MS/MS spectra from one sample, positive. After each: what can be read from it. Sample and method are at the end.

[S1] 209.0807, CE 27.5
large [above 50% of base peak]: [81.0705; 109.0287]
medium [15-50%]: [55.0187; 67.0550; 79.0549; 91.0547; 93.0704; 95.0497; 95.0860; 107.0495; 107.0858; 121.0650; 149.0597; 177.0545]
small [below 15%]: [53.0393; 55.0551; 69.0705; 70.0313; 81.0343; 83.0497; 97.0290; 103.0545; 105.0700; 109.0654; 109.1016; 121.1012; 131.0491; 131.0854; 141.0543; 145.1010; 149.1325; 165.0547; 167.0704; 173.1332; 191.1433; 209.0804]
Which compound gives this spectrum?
Composition C11H13O4+; not identified further.
Peak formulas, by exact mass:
  53.0393 C4H5+ (loss of C7H8O4)
  55.0187 C3H3O+ (loss of C8H10O3)
  55.0551 C4H7+ (loss of C7H6O4)
  67.0550 C5H7+ (loss of C6H6O4)
  69.0705 C5H9+ (loss of C6H4O4)
  79.0549 C6H7+ (loss of C5H6O4)
  81.0343 C5H5O+ (loss of C6H8O3)
  81.0705 C6H9+ (loss of C5H4O4)
  83.0497 C5H7O+ (loss of C6H6O3)
  91.0547 C7H7+ (loss of C4H6O4)
  93.0704 C7H9+ (loss of C4H4O4)
  95.0497 C6H7O+ (loss of C5H6O3)
  95.0860 C7H11+ (loss of C4H2O4)
  97.0290 C5H5O2+ (loss of C6H8O2)
  103.0545 C8H7+ (loss of C3H6O4)
  105.0700 C8H9+ (loss of C3H4O4)
  107.0495 C7H7O+ (loss of C4H6O3)
  107.0858 C8H11+ (loss of C3H2O4)
  109.0287 C6H5O2+ (loss of C5H8O2)
  109.0654 C7H9O+ (loss of C4H4O3)
  109.1016 C8H13+ (loss of C3O4)
  121.0650 C8H9O+ (loss of C3H4O3)
  121.1012 C9H13+ (loss of C2O4)
  131.0491 C9H7O+ (loss of C2H6O3)
  131.0854 C10H11+ (loss of CH2O4)
  141.0543 C7H9O3+ (loss of C4H4O)
  149.0597 C9H9O2+ (loss of C2H4O2)
  165.0547 C9H9O3+ (loss of C2H4O)
  167.0704 C9H11O3+ (loss of C2H2O)
  177.0545 C10H9O3+ (loss of CH4O)
  209.0804 C11H13O4+ (precursor)

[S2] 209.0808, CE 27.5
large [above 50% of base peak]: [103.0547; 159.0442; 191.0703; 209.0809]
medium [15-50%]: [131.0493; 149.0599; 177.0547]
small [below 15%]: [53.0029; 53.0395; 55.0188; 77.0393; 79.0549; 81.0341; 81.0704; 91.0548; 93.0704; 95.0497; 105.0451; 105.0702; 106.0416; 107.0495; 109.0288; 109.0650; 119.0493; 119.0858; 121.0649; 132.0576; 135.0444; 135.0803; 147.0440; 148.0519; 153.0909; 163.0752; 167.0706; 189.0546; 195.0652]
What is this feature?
Composition C11H13O4+; not identified further.
Peak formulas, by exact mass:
  53.0395 C4H5+ (loss of C7H8O4)
  55.0188 C3H3O+ (loss of C8H10O3)
  79.0549 C6H7+ (loss of C5H6O4)
  91.0548 C7H7+ (loss of C4H6O4)
  93.0704 C7H9+ (loss of C4H4O4)
  95.0497 C6H7O+ (loss of C5H6O3)
  103.0547 C8H7+ (loss of C3H6O4)
  105.0702 C8H9+ (loss of C3H4O4)
  107.0495 C7H7O+ (loss of C4H6O3)
  109.0288 C6H5O2+ (loss of C5H8O2)
  109.0650 C7H9O+ (loss of C4H4O3)
  119.0858 C9H11+ (loss of C2H2O4)
  121.0649 C8H9O+ (loss of C3H4O3)
  131.0493 C9H7O+ (loss of C2H6O3)
  135.0444 C8H7O2+ (loss of C3H6O2)
  135.0803 C9H11O+ (loss of C2H2O3)
  147.0440 C9H7O2+ (loss of C2H6O2)
  149.0599 C9H9O2+ (loss of C2H4O2)
  159.0442 C10H7O2+ (loss of CH6O2)
  177.0547 C10H9O3+ (loss of CH4O)
  191.0703 C11H11O3+ (loss of H2O)
  209.0809 C11H13O4+ (precursor)

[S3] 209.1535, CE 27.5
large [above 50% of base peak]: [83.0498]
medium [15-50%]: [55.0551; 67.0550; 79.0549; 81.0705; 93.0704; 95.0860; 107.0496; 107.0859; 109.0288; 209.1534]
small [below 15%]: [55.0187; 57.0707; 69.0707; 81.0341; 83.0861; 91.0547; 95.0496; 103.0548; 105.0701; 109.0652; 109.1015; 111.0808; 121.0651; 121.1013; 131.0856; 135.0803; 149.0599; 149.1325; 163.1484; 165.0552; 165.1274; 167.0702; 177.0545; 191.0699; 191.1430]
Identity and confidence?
Composition C13H21O2+; not identified further.
Peak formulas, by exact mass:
  55.0187 C3H3O+ (loss of C10H18O)
  55.0551 C4H7+ (loss of C9H14O2)
  57.0707 C4H9+ (loss of C9H12O2)
  67.0550 C5H7+ (loss of C8H14O2)
  69.0707 C5H9+ (loss of C8H12O2)
  79.0549 C6H7+ (loss of C7H14O2)
  81.0341 C5H5O+ (loss of C8H16O)
  81.0705 C6H9+ (loss of C7H12O2)
  83.0498 C5H7O+ (loss of C8H14O)
  83.0861 C6H11+ (loss of C7H10O2)
  91.0547 C7H7+ (loss of C6H14O2)
  93.0704 C7H9+ (loss of C6H12O2)
  95.0496 C6H7O+ (loss of C7H14O)
  95.0860 C7H11+ (loss of C6H10O2)
  103.0548 C8H7+ (loss of C5H14O2)
  105.0701 C8H9+ (loss of C5H12O2)
  107.0496 C7H7O+ (loss of C6H14O)
  107.0859 C8H11+ (loss of C5H10O2)
  109.0288 C6H5O2+ (loss of C7H16)
  109.0652 C7H9O+ (loss of C6H12O)
  109.1015 C8H13+ (loss of C5H8O2)
  111.0808 C7H11O+ (loss of C6H10O)
  121.0651 C8H9O+ (loss of C5H12O)
  121.1013 C9H13+ (loss of C4H8O2)
  135.0803 C9H11O+ (loss of C4H10O)
  149.1325 C11H17+ (loss of C2H4O2)
  163.1484 C12H19+ (loss of CH2O2)
  165.1274 C11H17O+ (loss of C2H4O)
  191.1430 C13H19O+ (loss of H2O)
  209.1534 C13H21O2+ (precursor)

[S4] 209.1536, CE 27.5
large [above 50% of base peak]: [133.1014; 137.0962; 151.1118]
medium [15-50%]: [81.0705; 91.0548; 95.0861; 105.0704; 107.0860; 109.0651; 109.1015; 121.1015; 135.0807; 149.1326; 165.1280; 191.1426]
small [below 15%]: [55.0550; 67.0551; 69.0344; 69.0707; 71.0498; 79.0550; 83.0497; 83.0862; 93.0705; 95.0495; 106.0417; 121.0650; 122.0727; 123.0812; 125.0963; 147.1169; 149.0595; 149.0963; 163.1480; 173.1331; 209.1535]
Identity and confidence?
Composition C13H21O2+; not identified further.
Peak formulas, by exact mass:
  55.0550 C4H7+ (loss of C9H14O2)
  67.0551 C5H7+ (loss of C8H14O2)
  69.0344 C4H5O+ (loss of C9H16O)
  69.0707 C5H9+ (loss of C8H12O2)
  71.0498 C4H7O+ (loss of C9H14O)
  79.0550 C6H7+ (loss of C7H14O2)
  81.0705 C6H9+ (loss of C7H12O2)
  83.0497 C5H7O+ (loss of C8H14O)
  83.0862 C6H11+ (loss of C7H10O2)
  91.0548 C7H7+ (loss of C6H14O2)
  93.0705 C7H9+ (loss of C6H12O2)
  95.0495 C6H7O+ (loss of C7H14O)
  95.0861 C7H11+ (loss of C6H10O2)
  105.0704 C8H9+ (loss of C5H12O2)
  107.0860 C8H11+ (loss of C5H10O2)
  109.0651 C7H9O+ (loss of C6H12O)
  109.1015 C8H13+ (loss of C5H8O2)
  121.0650 C8H9O+ (loss of C5H12O)
  121.1015 C9H13+ (loss of C4H8O2)
  123.0812 C8H11O+ (loss of C5H10O)
  125.0963 C8H13O+ (loss of C5H8O)
  133.1014 C10H13+ (loss of C3H8O2)
  135.0807 C9H11O+ (loss of C4H10O)
  137.0962 C9H13O+ (loss of C4H8O)
  147.1169 C11H15+ (loss of C2H6O2)
  149.0963 C10H13O+ (loss of C3H8O)
  149.1326 C11H17+ (loss of C2H4O2)
  151.1118 C10H15O+ (loss of C3H6O)
  163.1480 C12H19+ (loss of CH2O2)
  165.1280 C11H17O+ (loss of C2H4O)
  173.1331 C13H17+ (loss of 2 H2O)
  191.1426 C13H19O+ (loss of H2O)
  209.1535 C13H21O2+ (precursor)
Ranked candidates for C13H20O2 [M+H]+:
  CC1=CC(=O)CC(C)(C)C1C=CC(C)O 35%
  none of these 65%

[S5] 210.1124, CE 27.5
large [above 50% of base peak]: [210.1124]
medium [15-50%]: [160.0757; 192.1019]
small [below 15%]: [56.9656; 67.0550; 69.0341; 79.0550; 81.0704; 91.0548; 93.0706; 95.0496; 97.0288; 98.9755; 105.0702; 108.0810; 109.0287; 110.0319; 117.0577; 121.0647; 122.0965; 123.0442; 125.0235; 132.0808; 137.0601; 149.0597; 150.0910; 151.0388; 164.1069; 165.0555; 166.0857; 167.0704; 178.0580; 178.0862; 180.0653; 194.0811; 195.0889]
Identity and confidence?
Composition C11H16NO3+; not identified further.
Peak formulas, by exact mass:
  67.0550 C5H7+ (loss of C6H9NO3)
  69.0341 C4H5O+ (loss of C7H11NO2)
  79.0550 C6H7+ (loss of C5H9NO3)
  81.0704 C6H9+ (loss of C5H7NO3)
  91.0548 C7H7+ (loss of C4H9NO3)
  93.0706 C7H9+ (loss of C4H7NO3)
  95.0496 C6H7O+ (loss of C5H9NO2)
  97.0288 C5H5O2+ (loss of C6H11NO)
  105.0702 C8H9+ (loss of C3H7NO3)
  108.0810 C7H10N+ (loss of C4H6O3)
  109.0287 C6H5O2+ (loss of C5H11NO)
  117.0577 C8H7N+•
  121.0647 C8H9O+ (loss of C3H7NO2)
  122.0965 C8H12N+ (loss of C3H4O3)
  123.0442 C7H7O2+ (loss of C4H9NO)
  125.0235 C6H5O3+ (loss of C5H11N)
  132.0808 C9H10N+ (loss of C2H6O3)
  137.0601 C8H9O2+ (loss of C3H7NO)
  149.0597 C9H9O2+ (loss of C2H7NO)
  150.0910 C9H12NO+ (loss of C2H4O2)
  151.0388 C8H7O3+ (loss of C3H9N)
  160.0757 C10H10NO+ (loss of CH6O2)
  164.1069 C10H14NO+ (loss of CH2O2)
  165.0555 C9H9O3+ (loss of C2H7N)
  166.0857 C9H12NO2+ (loss of C2H4O)
  167.0704 C9H11O3+ (loss of C2H5N)
  178.0862 C10H12NO2+ (loss of CH4O)
  180.0653 C9H10NO3+ (loss of C2H6)
  192.1019 C11H14NO2+ (loss of H2O)
  194.0811 C10H12NO3+ (loss of CH4)
  195.0889 C10H13NO3+•
  210.1124 C11H16NO3+ (precursor)

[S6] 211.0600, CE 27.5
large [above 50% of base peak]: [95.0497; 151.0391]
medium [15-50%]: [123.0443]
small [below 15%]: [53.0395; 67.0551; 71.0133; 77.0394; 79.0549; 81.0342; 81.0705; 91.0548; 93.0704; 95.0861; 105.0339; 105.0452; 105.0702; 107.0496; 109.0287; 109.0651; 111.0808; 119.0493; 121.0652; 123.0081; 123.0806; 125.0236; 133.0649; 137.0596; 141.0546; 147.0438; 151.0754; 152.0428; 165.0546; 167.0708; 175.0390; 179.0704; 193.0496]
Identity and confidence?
Composition C10H11O5+; not identified further.
Peak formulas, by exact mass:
  53.0395 C4H5+ (loss of C6H6O5)
  67.0551 C5H7+ (loss of C5H4O5)
  79.0549 C6H7+ (loss of C4H4O5)
  91.0548 C7H7+ (loss of C3H4O5)
  95.0497 C6H7O+ (loss of C4H4O4)
  105.0702 C8H9+ (loss of C2H2O5)
  109.0651 C7H9O+ (loss of C3H2O4)
  111.0808 C7H11O+ (loss of C3O4)
  119.0493 C8H7O+ (loss of C2H4O4)
  123.0443 C7H7O2+ (loss of C3H4O3)
  125.0236 C6H5O3+ (loss of C4H6O2)
  141.0546 C7H9O3+ (loss of C3H2O2)
  147.0438 C9H7O2+ (loss of CH2O2 + H2O)
  151.0391 C8H7O3+ (loss of C2H4O2)
  175.0390 C10H7O3+ (loss of 2 H2O)

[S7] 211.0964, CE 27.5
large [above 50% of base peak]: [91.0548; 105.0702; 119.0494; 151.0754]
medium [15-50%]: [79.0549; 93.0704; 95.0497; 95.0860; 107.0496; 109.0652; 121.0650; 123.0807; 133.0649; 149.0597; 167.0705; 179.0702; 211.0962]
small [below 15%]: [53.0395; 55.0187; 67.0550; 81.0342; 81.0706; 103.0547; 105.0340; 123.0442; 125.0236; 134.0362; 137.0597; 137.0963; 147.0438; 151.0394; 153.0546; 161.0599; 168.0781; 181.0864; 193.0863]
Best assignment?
Composition C11H15O4+; not identified further.
Peak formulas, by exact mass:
  53.0395 C4H5+ (loss of C7H10O4)
  55.0187 C3H3O+ (loss of C8H12O3)
  67.0550 C5H7+ (loss of C6H8O4)
  79.0549 C6H7+ (loss of C5H8O4)
  81.0342 C5H5O+ (loss of C6H10O3)
  81.0706 C6H9+ (loss of C5H6O4)
  91.0548 C7H7+ (loss of C4H8O4)
  93.0704 C7H9+ (loss of C4H6O4)
  95.0497 C6H7O+ (loss of C5H8O3)
  95.0860 C7H11+ (loss of C4H4O4)
  103.0547 C8H7+ (loss of C3H8O4)
  105.0340 C7H5O+ (loss of C4H10O3)
  105.0702 C8H9+ (loss of C3H6O4)
  107.0496 C7H7O+ (loss of C4H8O3)
  109.0652 C7H9O+ (loss of C4H6O3)
  119.0494 C8H7O+ (loss of C3H8O3)
  121.0650 C8H9O+ (loss of C3H6O3)
  123.0442 C7H7O2+ (loss of C4H8O2)
  123.0807 C8H11O+ (loss of C3H4O3)
  125.0236 C6H5O3+ (loss of C5H10O)
  133.0649 C9H9O+ (loss of C2H6O3)
  134.0362 C8H6O2+•
  137.0597 C8H9O2+ (loss of C3H6O2)
  137.0963 C9H13O+ (loss of C2H2O3)
  147.0438 C9H7O2+ (loss of C2H8O2)
  149.0597 C9H9O2+ (loss of C2H6O2)
  151.0394 C8H7O3+ (loss of C3H8O)
  151.0754 C9H11O2+ (loss of C2H4O2)
  153.0546 C8H9O3+ (loss of C3H6O)
  161.0599 C10H9O2+ (loss of CH6O2)
  167.0705 C9H11O3+ (loss of C2H4O)
  179.0702 C10H11O3+ (loss of CH4O)
  181.0864 C10H13O3+ (loss of CH2O)
  193.0863 C11H13O3+ (loss of H2O)
  211.0962 C11H15O4+ (precursor)

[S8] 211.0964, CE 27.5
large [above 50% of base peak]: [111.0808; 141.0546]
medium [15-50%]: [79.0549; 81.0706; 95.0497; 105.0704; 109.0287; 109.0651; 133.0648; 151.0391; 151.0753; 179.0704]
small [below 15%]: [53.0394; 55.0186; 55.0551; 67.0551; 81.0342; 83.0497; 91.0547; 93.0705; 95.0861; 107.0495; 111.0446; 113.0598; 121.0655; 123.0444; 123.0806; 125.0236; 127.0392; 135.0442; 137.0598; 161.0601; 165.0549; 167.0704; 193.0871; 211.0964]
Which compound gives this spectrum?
Composition C11H15O4+; not identified further.
Peak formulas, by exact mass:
  53.0394 C4H5+ (loss of C7H10O4)
  55.0551 C4H7+ (loss of C7H8O4)
  67.0551 C5H7+ (loss of C6H8O4)
  79.0549 C6H7+ (loss of C5H8O4)
  81.0342 C5H5O+ (loss of C6H10O3)
  81.0706 C6H9+ (loss of C5H6O4)
  83.0497 C5H7O+ (loss of C6H8O3)
  91.0547 C7H7+ (loss of C4H8O4)
  93.0705 C7H9+ (loss of C4H6O4)
  95.0497 C6H7O+ (loss of C5H8O3)
  95.0861 C7H11+ (loss of C4H4O4)
  105.0704 C8H9+ (loss of C3H6O4)
  107.0495 C7H7O+ (loss of C4H8O3)
  109.0287 C6H5O2+ (loss of C5H10O2)
  109.0651 C7H9O+ (loss of C4H6O3)
  111.0446 C6H7O2+ (loss of C5H8O2)
  111.0808 C7H11O+ (loss of C4H4O3)
  121.0655 C8H9O+ (loss of C3H6O3)
  123.0444 C7H7O2+ (loss of C4H8O2)
  123.0806 C8H11O+ (loss of C3H4O3)
  125.0236 C6H5O3+ (loss of C5H10O)
  127.0392 C6H7O3+ (loss of C5H8O)
  133.0648 C9H9O+ (loss of C2H6O3)
  137.0598 C8H9O2+ (loss of C3H6O2)
  141.0546 C7H9O3+ (loss of C4H6O)
  151.0391 C8H7O3+ (loss of C3H8O)
  151.0753 C9H11O2+ (loss of C2H4O2)
  161.0601 C10H9O2+ (loss of CH6O2)
  165.0549 C9H9O3+ (loss of C2H6O)
  167.0704 C9H11O3+ (loss of C2H4O)
  179.0704 C10H11O3+ (loss of CH4O)
  211.0964 C11H15O4+ (precursor)

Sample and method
Source given for the study: Lonicera japonica
Mass spectrometer: Q Exactive
Title: Reference metabolome of Lonicera japonica, several tissues, redundant spectra removed
